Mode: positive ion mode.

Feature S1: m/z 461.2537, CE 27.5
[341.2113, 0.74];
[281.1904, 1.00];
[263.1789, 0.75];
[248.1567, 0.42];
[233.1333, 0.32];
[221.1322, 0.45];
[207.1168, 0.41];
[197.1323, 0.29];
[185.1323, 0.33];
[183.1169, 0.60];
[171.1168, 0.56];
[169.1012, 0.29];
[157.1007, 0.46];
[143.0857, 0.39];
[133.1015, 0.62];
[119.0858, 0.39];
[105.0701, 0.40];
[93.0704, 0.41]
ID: The ion is C26H37O7+. Likely class: Prenol lipids. (p = 1.00).
Peak assignments: m/z 93.0704 C7H9+; m/z 105.0701 C8H9+; m/z 119.0858 C9H11+; m/z 133.1015 C10H13+; m/z 143.0857 C11H11+; m/z 157.1007 C12H13+; m/z 169.1012 C13H13+; m/z 171.1168 C13H15+; m/z 183.1169 C14H15+; m/z 185.1323 C14H17+; m/z 197.1323 C15H17+; m/z 207.1168 C16H15+; m/z 221.1322 C17H17+; m/z 233.1333 C18H17+; m/z 248.1567 C19H20+•; m/z 263.1789 C20H23+; m/z 281.1904 C20H25O+; m/z 341.2113 C22H29O3+

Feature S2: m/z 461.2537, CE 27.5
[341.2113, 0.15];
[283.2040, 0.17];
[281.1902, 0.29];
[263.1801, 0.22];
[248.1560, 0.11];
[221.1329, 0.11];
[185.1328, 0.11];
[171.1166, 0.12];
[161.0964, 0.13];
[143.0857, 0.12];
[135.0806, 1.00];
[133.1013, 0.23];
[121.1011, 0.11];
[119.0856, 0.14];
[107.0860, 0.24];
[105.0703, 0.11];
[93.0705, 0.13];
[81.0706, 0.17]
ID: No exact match. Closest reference: Card-20(22)-enolide, 3-[(6-deoxy-alpha-L-mannopyranosyl)oxy]-14-hydroxy-, (3beta,9xi)-, CC1OC(OC2CCC3(C)C(CCC4C3CCC3(C)C(C5=CC(=O)OC5)CCC43O)C2)C(O)C(O)C1O ([M+H-H2O]+ 503.3003), shifted by -42.0470 (-C3H6). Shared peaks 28, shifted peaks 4. That gives C26H37O7+. The formula is firmer than the structure.
Peak assignments: m/z 93.0705 C7H9+; m/z 105.0703 C8H9+; m/z 107.0860 C8H11+; m/z 119.0856 C9H11+; m/z 121.1011 C9H13+; m/z 133.1013 C10H13+; m/z 135.0806 C9H11O+; m/z 143.0857 C11H11+; m/z 161.0964 C11H13O+; m/z 171.1166 C13H15+; m/z 221.1329 C17H17+; m/z 263.1801 C20H23+; m/z 281.1902 C20H25O+; m/z 341.2113 C22H29O3+

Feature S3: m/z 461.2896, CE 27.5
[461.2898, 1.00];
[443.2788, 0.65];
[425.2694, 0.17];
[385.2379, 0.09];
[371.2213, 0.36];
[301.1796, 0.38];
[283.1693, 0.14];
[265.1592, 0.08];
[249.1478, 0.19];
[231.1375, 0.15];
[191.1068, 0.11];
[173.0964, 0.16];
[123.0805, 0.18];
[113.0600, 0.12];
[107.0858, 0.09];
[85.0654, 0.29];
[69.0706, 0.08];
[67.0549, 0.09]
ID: The ion is C27H41O6+. Likely class: Steroids and steroid derivatives. (p = 1.00).
Peak assignments: m/z 67.0549 C5H7+; m/z 69.0706 C5H9+; m/z 85.0654 C5H9O+; m/z 107.0858 C8H11+; m/z 113.0600 C6H9O2+; m/z 123.0805 C8H11O+; m/z 173.0964 C12H13O+; m/z 191.1068 C12H15O2+; m/z 231.1375 C15H19O2+; m/z 249.1478 C15H21O3+; m/z 283.1693 C19H23O2+; m/z 301.1796 C19H25O3+; m/z 371.2213 C23H31O4+ loss of C4H10O2; m/z 385.2379 C24H33O4+ loss of C3H8O2; m/z 425.2694 C27H37O4+ loss of 2 H2O; m/z 443.2788 C27H39O5+ loss of H2O; m/z 461.2898 C27H41O6+ precursor

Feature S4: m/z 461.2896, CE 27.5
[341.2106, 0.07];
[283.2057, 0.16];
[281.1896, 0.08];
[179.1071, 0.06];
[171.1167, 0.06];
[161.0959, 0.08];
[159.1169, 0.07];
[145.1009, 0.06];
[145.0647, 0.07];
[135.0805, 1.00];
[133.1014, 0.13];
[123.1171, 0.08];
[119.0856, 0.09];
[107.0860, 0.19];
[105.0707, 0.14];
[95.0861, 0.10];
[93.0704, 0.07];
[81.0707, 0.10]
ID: Likely formula C27H40O6 ([M+H]+, ion C27H41O6+). (p = 0.81).
Peak assignments: m/z 81.0707 C6H9+; m/z 93.0704 C7H9+; m/z 95.0861 C7H11+; m/z 105.0707 C8H9+; m/z 107.0860 C8H11+; m/z 119.0856 C9H11+; m/z 123.1171 C9H15+; m/z 133.1014 C10H13+; m/z 135.0805 C9H11O+; m/z 145.0647 C10H9O+; m/z 145.1009 C11H13+; m/z 159.1169 C12H15+; m/z 161.0959 C11H13O+; m/z 171.1167 C13H15+; m/z 179.1071 C11H15O2+; m/z 281.1896 C20H25O+; m/z 283.2057 C20H27O+; m/z 341.2106 C22H29O3+

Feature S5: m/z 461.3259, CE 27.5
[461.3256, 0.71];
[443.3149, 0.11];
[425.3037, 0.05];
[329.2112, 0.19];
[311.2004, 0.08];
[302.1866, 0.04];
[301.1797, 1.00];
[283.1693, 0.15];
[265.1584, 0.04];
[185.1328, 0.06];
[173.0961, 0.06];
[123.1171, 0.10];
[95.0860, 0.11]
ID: The ion is C28H45O5+. Likely class: Steroids and steroid derivatives. (p = 1.00).
Peak assignments: m/z 95.0860 C7H11+; m/z 123.1171 C9H15+; m/z 173.0961 C12H13O+; m/z 185.1328 C14H17+; m/z 301.1797 C19H25O3+; m/z 329.2112 C21H29O3+; m/z 443.3149 C28H43O4+ loss of H2O; m/z 461.3256 C28H45O5+ precursor

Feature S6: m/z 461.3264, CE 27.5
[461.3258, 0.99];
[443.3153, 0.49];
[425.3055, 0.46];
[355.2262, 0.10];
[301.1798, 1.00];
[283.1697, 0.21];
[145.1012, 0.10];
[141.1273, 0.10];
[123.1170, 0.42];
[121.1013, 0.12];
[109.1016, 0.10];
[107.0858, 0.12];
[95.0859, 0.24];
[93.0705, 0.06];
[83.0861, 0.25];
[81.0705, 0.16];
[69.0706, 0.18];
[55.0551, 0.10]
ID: The ion is C28H45O5+. Likely class: Steroids and steroid derivatives. (p = 1.00).
Peak assignments: m/z 55.0551 C4H7+; m/z 69.0706 C5H9+; m/z 81.0705 C6H9+; m/z 83.0861 C6H11+; m/z 93.0705 C7H9+; m/z 95.0859 C7H11+; m/z 107.0858 C8H11+; m/z 109.1016 C8H13+; m/z 121.1013 C9H13+; m/z 123.1170 C9H15+; m/z 141.1273 C9H17O+; m/z 145.1012 C11H13+; m/z 301.1798 C19H25O3+; m/z 425.3055 C28H41O3+ loss of 2 H2O; m/z 443.3153 C28H43O4+ loss of H2O; m/z 461.3258 C28H45O5+ precursor

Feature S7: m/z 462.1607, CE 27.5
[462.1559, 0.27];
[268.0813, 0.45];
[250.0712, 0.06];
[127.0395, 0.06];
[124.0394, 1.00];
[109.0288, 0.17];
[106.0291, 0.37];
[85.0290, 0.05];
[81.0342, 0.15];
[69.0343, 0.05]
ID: The ion is C19H28NO12+. Likely class: Pyridines and derivatives. (p = 0.98).
Peak assignments: m/z 69.0343 C4H5O+; m/z 81.0342 C5H5O+; m/z 85.0290 C4H5O2+; m/z 106.0291 C6H4NO+; m/z 109.0288 C6H5O2+; m/z 124.0394 C6H6NO2+; m/z 127.0395 C6H7O3+; m/z 250.0712 C12H12NO5+; m/z 268.0813 C12H14NO6+; m/z 462.1559 C19H28NO12+ precursor

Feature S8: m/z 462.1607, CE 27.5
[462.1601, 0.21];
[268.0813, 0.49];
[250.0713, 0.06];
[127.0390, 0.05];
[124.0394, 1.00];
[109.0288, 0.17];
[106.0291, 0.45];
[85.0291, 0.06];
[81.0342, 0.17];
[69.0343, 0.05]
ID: The ion is C19H28NO12+. Likely class: Pyridines and derivatives. (p = 0.98).
Peak assignments: m/z 69.0343 C4H5O+; m/z 81.0342 C5H5O+; m/z 85.0291 C4H5O2+; m/z 106.0291 C6H4NO+; m/z 109.0288 C6H5O2+; m/z 124.0394 C6H6NO2+; m/z 127.0390 C6H7O3+; m/z 250.0713 C12H12NO5+; m/z 268.0813 C12H14NO6+; m/z 462.1601 C19H28NO12+ precursor

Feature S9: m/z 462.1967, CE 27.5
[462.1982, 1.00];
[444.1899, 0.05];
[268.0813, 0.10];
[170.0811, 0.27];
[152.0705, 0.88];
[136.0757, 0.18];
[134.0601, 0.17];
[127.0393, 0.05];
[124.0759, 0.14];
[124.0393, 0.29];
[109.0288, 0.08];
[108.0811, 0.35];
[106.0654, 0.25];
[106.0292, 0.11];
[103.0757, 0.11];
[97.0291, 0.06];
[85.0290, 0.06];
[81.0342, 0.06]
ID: The ion is C20H32NO11+. (p = 0.96).
Peak assignments: m/z 81.0342 C5H5O+; m/z 85.0290 C4H5O2+; m/z 97.0291 C5H5O2+; m/z 103.0757 C5H11O2+; m/z 106.0292 C6H4NO+; m/z 106.0654 C7H8N+; m/z 108.0811 C7H10N+; m/z 109.0288 C6H5O2+; m/z 124.0393 C6H6NO2+; m/z 124.0759 C7H10NO+; m/z 127.0393 C6H7O3+; m/z 134.0601 C8H8NO+; m/z 136.0757 C8H10NO+; m/z 152.0705 C8H10NO2+; m/z 170.0811 C8H12NO3+; m/z 268.0813 C12H14NO6+; m/z 462.1982 C20H32NO11+ precursor

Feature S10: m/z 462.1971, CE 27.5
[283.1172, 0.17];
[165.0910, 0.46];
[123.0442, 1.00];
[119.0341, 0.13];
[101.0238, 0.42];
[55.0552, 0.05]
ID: Likely formula C20H28O11 ([M+NH4]+, ion C20H32NO11+). (p = 0.72).
Chance of each structure for C20H28O11 [M+NH4]+: 12% OCC1(O)COC(OCC2OC(C=CCc3ccc(O)c(O)c3)C(O)C(O)C2O)C1O; 88% something else
Peak assignments: m/z 55.0552 C4H7+; m/z 101.0238 C4H5O3+; m/z 119.0341 C4H7O4+; m/z 123.0442 C7H7O2+; m/z 165.0910 C10H13O2+; m/z 283.1172 C14H19O6+

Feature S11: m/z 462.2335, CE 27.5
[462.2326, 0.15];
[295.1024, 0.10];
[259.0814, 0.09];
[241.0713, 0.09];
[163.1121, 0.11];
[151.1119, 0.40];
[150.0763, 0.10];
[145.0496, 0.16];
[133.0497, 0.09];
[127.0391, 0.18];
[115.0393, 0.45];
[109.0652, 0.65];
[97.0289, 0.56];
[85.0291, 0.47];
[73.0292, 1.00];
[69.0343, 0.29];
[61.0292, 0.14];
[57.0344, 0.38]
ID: Likely formula C21H32O10 ([M+NH4]+, ion C21H36NO10+). (p = 0.99).
Chance of each structure for C21H32O10 [M+NH4]+: 5% Cc1ccc(C(C)C)cc1OC1OC(COC2OCC(O)C(O)C2O)C(O)C(O)C1O (in silico); 5% Cc1ccc(C(C)C)c(OC2OC(COC3OCC(O)C(O)C3O)C(O)C(O)C2O)c1 (in silico); 90% something else
Peak assignments: m/z 57.0344 C3H5O+; m/z 61.0292 C2H5O2+; m/z 69.0343 C4H5O+; m/z 73.0292 C3H5O2+; m/z 85.0291 C4H5O2+; m/z 97.0289 C5H5O2+; m/z 109.0652 C7H9O+; m/z 115.0393 C5H7O3+; m/z 127.0391 C6H7O3+; m/z 133.0497 C5H9O4+; m/z 145.0496 C6H9O4+; m/z 150.0763 C5H12NO4+; m/z 151.1119 C10H15O+; m/z 163.1121 C11H15O+; m/z 241.0713 C11H13O6+; m/z 259.0814 C11H15O7+; m/z 295.1024 C11H19O9+; m/z 462.2326 C21H36NO10+ precursor

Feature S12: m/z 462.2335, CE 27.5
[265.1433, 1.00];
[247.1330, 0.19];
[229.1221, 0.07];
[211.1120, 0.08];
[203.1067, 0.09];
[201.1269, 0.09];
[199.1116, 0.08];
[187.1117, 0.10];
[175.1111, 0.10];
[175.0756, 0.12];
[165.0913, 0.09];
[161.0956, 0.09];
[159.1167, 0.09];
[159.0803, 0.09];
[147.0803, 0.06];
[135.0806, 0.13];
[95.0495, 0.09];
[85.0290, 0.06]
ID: Likely formula C21H32O10 ([M+NH4]+, ion C21H36NO10+). Likely class: Prenol lipids. (p = 0.97).
Chance of each structure for C21H32O10 [M+NH4]+: 27% dihydrophaseic acid 4-O-glucoside, CC(C=CC1(O)C2(C)COC1(C)CC(OC1OC(CO)C(O)C(O)C1O)C2)=CC(=O)O; 5% CC1C2(OC3OC(CO)C(O)C(O)C3O)CC34CC(=O)OC3(CC(O)C4C)C1(C)CO2; 68% something else
Peak assignments: m/z 85.0290 C4H5O2+; m/z 95.0495 C6H7O+; m/z 135.0806 C9H11O+; m/z 147.0803 C10H11O+; m/z 159.0803 C11H11O+; m/z 159.1167 C12H15+; m/z 161.0956 C11H13O+; m/z 165.0913 C10H13O2+; m/z 175.0756 C11H11O2+; m/z 175.1111 C12H15O+; m/z 187.1117 C13H15O+; m/z 199.1116 C14H15O+; m/z 201.1269 C14H17O+; m/z 203.1067 C13H15O2+; m/z 211.1120 C15H15O+; m/z 229.1221 C15H17O2+; m/z 247.1330 C15H19O3+; m/z 265.1433 C15H21O4+

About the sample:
Species named by the depositors: Taxus wallichiana var. chinensis
Mass spectrometer: Q Exactive
Study: Reference metabolome of Taxus wallichiana var. chinensis, several tissues, redundant spectra removed
